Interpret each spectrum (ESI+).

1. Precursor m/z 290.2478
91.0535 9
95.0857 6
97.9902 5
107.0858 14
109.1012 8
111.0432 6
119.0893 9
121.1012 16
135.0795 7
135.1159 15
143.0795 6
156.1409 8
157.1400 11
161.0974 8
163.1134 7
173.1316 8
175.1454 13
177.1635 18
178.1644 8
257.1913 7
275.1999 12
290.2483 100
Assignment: Ion formula C19H32NO+; adduct and structure open. Confidence 0.95. Retention 5.8 min.
Assigned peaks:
  290.2483 C19H32NO+ precursor
  177.1635 C13H21+
  173.1316 C13H17+
  135.1159 C10H15+
  135.0795 C9H11O+
  121.1012 C9H13+
  109.1012 C8H13+
  107.0858 C8H11+
  95.0857 C7H11+
  91.0535 C7H7+

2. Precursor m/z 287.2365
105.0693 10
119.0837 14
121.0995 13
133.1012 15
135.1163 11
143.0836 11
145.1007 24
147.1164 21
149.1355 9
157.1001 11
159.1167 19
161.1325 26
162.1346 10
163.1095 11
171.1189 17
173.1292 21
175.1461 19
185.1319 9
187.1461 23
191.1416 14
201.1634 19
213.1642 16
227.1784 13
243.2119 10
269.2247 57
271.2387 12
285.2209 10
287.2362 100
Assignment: Ion formula C20H31O+; adduct and structure open. Confidence 1.00. Retention 5.2 min.
Assigned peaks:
  287.2362 C20H31O+ precursor
  269.2247 C20H29+
  243.2119 C18H27+
  227.1784 C17H23+
  213.1642 C16H21+
  201.1634 C15H21+
  185.1319 C14H17+
  161.1325 C12H17+
  159.1167 C12H15+
  157.1001 C12H13+
  147.1164 C11H15+
  145.1007 C11H13+
  135.1163 C10H15+
  133.1012 C10H13+
  105.0693 C8H9+
Ranked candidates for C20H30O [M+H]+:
  Kaurenal, C=C1CC23CCC4C(C)(C=O)CCCC4(C)C2CCC1C3, p=0.07
  Dextropimarinal, C=CC1(C)C=C2CCC3C(C)(C=O)CCCC3(C)C2CC1, p=0.05
  none of these, p=0.88

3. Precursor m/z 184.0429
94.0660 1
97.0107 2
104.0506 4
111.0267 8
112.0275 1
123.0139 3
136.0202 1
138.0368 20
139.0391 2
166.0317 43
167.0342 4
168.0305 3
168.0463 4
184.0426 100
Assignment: Ion C8H10NO2S+, likely [M+H]+ of C8H9NO2S; structure open. Confidence 0.91. Retention 2.9 min.
Assigned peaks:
  184.0426 C8H10NO2S+ precursor
  166.0317 C8H8NOS+
  138.0368 C7H8NS+
  111.0267 C6H7S+
  97.0107 C5H5S+

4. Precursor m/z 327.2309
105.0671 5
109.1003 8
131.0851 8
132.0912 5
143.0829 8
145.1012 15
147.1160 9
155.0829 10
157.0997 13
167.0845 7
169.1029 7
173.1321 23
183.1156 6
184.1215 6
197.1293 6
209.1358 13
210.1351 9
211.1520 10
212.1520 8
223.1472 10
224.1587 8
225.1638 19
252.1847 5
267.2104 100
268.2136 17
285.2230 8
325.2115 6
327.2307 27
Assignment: Ion formula C22H31O2+; adduct and structure open. Confidence 1.00. Retention 5.1 min.
Assigned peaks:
  327.2307 C22H31O2+ precursor
  285.2230 C20H29O+
  267.2104 C20H27+
  225.1638 C17H21+
  223.1472 C17H19+
  183.1156 C14H15+
  173.1321 C13H17+
  167.0845 C13H11+
  147.1160 C11H15+
  145.1012 C11H13+
  131.0851 C10H11+
  109.1003 C8H13+

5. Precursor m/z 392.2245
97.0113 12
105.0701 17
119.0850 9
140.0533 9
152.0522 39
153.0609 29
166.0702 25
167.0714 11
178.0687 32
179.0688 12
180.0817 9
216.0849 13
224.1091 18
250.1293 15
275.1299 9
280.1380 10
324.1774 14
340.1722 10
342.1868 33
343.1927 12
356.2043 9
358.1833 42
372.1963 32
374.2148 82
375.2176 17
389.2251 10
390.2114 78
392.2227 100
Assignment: Ion formula C22H34NO3S+; adduct and structure open. Confidence 0.93. Retention 4.8 min.
Assigned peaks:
  392.2227 C22H34NO3S+ precursor
  374.2148 C22H32NO2S+
  358.1833 C21H28NO2S+
  356.2043 C22H30NOS+
  342.1868 C21H28NOS+
  340.1722 C21H26NOS+
  324.1774 C21H26NS+
  280.1380 C15H22NO2S+
  224.1091 C12H18NOS+
  216.0849 C13H14NS+
  119.0850 C9H11+
  105.0701 C8H9+
  97.0113 C5H5S+

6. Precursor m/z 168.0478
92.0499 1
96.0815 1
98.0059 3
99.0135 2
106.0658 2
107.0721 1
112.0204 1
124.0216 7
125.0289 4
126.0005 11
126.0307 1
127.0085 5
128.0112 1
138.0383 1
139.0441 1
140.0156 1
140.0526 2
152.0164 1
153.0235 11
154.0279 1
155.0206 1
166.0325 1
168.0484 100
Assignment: Ion formula C8H10NOS+; adduct and structure open. Confidence 1.00. Retention 3.0 min.
Assigned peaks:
  168.0484 C8H10NOS+ precursor
  153.0235 C7H7NOS+•
  152.0164 C7H6NOS+
  140.0156 C6H6NOS+
  127.0085 C5H5NOS+•
  126.0005 C5H4NOS+
  125.0289 C6H7NS+•
  124.0216 C6H6NS+
  112.0204 C5H6NS+
  106.0658 C7H8N+
  98.0059 C4H4NS+
  96.0815 C6H10N+
  92.0499 C6H6N+

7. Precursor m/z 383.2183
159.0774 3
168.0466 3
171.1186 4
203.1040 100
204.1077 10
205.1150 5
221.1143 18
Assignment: Ion formula C22H32NaO4+; adduct and structure open. Confidence 0.99. Retention 3.3 min.
Assigned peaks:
  221.1143 C11H18NaO3+
  203.1040 C11H16NaO2+

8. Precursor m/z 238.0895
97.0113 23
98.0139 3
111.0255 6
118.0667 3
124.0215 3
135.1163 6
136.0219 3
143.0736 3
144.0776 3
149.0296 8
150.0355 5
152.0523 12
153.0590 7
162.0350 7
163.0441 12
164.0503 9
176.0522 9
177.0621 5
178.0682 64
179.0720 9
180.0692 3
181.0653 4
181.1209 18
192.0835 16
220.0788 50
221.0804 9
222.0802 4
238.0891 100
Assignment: Ion formula C12H16NO2S+; adduct and structure open. Confidence 1.00. Retention 3.2 min.
Assigned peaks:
  238.0891 C12H16NO2S+ precursor
  220.0788 C12H14NOS+
  192.0835 C11H14NS+
  176.0522 C10H10NS+
  163.0441 C9H9NS+•
  149.0296 C8H7NS+•
  136.0219 C7H6NS+
  135.1163 C10H15+
  124.0215 C6H6NS+
  111.0255 C6H7S+
  97.0113 C5H5S+

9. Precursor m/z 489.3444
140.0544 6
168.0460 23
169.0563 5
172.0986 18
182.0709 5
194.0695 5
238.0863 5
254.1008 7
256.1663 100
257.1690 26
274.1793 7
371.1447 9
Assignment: Ion C30H46N2NaO2+, likely [2M+Na]+ of C15H23NO; structure open. This ion alone may not settle the call. Confidence 0.93. Retention 4.5 min.
Assigned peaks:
  256.1663 C15H23NNaO+
  238.0863 C15H12NO2+
  172.0986 C11H12N2+•

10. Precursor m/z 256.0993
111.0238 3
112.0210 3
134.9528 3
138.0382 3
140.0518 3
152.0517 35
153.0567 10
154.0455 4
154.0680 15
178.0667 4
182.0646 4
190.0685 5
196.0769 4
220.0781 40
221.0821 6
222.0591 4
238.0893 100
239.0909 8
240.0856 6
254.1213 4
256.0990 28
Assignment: Ion formula C12H18NO3S+; adduct and structure open. Confidence 0.99. Retention 2.7 min.
Assigned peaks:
  256.0990 C12H18NO3S+ precursor
  238.0893 C12H16NO2S+
  222.0591 C11H12NO2S+
  220.0781 C12H14NOS+
  190.0685 C11H12NS+
  154.0680 C8H12NS+

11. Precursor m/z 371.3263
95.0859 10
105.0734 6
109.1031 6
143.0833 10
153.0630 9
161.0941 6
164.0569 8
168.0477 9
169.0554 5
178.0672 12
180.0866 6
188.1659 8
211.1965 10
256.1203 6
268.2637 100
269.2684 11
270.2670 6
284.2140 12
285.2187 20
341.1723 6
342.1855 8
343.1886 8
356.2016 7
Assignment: Ion formula C21H43N2O3+; adduct and structure open. Confidence 0.99. Retention 3.8 min.
Assigned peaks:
  285.2187 C15H29N2O3+
  268.2637 C17H34NO+
  95.0859 C7H11+

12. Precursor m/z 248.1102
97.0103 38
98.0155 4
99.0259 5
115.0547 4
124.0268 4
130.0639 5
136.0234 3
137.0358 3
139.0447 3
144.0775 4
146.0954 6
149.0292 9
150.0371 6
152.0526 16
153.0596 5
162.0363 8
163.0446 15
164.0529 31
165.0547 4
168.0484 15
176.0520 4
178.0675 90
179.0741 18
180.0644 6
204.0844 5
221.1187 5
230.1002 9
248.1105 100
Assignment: Tentative composition C14H18NOS+. Confidence 0.84. Retention 4.3 min.
Assigned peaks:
  248.1105 C14H18NOS+ precursor
  230.1002 C14H16NS+
  204.0844 C12H14NS+
  176.0520 C10H10NS+
  168.0484 C8H10NOS+
  164.0529 C9H10NS+
  163.0446 C9H9NS+•
  162.0363 C9H8NS+
  150.0371 C8H8NS+
  146.0954 C10H12N+
  99.0259 C5H7S+
  97.0103 C5H5S+

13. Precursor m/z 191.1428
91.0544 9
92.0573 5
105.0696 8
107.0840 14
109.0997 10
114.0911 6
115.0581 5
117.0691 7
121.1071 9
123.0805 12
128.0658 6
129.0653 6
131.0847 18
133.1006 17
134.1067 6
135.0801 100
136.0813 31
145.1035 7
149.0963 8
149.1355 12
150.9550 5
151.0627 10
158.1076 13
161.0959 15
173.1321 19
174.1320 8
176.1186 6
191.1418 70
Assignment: Ion formula C13H19O+; adduct and structure open. Confidence 0.99. Retention 3.8 min.
Assigned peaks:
  191.1418 C13H19O+ precursor
  173.1321 C13H17+
  161.0959 C11H13O+
  149.0963 C10H13O+
  135.0801 C9H11O+
  133.1006 C10H13+
  131.0847 C10H11+
  123.0805 C8H11O+
  117.0691 C9H9+
  105.0696 C8H9+
  91.0544 C7H7+
Ranked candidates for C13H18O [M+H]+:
  4-(2,6,6-trimethylcyclohex-2-en-1-ylidene)but-3-en-2-one, CC(=O)C=C=C1C(C)=CCCC1(C)C, p=0.07
  4-[(E)-but-2-enylidene]-3,5,5-trimethylcyclohex-2-en-1-one, CC=CC=C1C(C)=CC(=O)CC1(C)C, p=0.06
  none of these, p=0.87

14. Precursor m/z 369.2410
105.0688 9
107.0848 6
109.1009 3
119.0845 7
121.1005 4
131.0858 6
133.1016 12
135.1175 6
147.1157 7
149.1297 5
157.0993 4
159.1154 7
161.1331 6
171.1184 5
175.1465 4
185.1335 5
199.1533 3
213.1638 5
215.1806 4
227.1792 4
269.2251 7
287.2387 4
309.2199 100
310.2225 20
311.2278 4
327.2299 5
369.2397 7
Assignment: Level 3: related to the [M+Na]+ ion of 6-acetyloxy-7-ethenyl-1,4a,7-trimethyl-3,4,4b,5,6,8,10,10a-octahydro-2H-phenanthrene-1-carboxylic acid, C=CC1(C)CC2=CCC3C(C)(C(=O)O)CCCC3(C)C2CC1OC(C)=O, with +H2 -O (-13.9793 Da). 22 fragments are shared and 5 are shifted. So [M+Na]+ of C22H34O3. The link is tentative. Retention 7.5 min.
Assigned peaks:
  369.2397 C22H34NaO3+ precursor
  327.2299 C20H32NaO2+
  309.2199 C20H30NaO+
  287.2387 C20H31O+
  227.1792 C17H23+
  185.1335 C14H17+
  161.1331 C12H17+
  147.1157 C11H15+
  135.1175 C10H15+
  133.1016 C10H13+
  131.0858 C10H11+
  121.1005 C9H13+
  119.0845 C9H11+
  109.1009 C8H13+
  107.0848 C8H11+
  105.0688 C8H9+

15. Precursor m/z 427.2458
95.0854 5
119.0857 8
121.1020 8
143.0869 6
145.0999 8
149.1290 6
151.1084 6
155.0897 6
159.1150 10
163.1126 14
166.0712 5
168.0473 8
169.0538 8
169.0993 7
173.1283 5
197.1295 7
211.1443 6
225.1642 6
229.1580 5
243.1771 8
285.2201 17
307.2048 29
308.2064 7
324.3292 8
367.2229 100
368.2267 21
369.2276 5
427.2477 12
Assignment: Ion C24H36NaO5+, likely [M+Na]+ of C24H36O5; structure open. Class: Prenol lipids. Confidence 0.95. Retention 7.1 min.
Assigned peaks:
  427.2477 C24H36NaO5+ precursor
  367.2229 C22H32NaO3+
  229.1580 C16H21O+
  225.1642 C17H21+
  163.1126 C11H15O+
  151.1084 C8H16NaO+
  121.1020 C9H13+
  119.0857 C9H11+
  95.0854 C7H11+

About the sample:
Source: Cyanobacteria
Mass spectrometer: maXis
Dataset: Cyanobacteria Plate 32 33 34
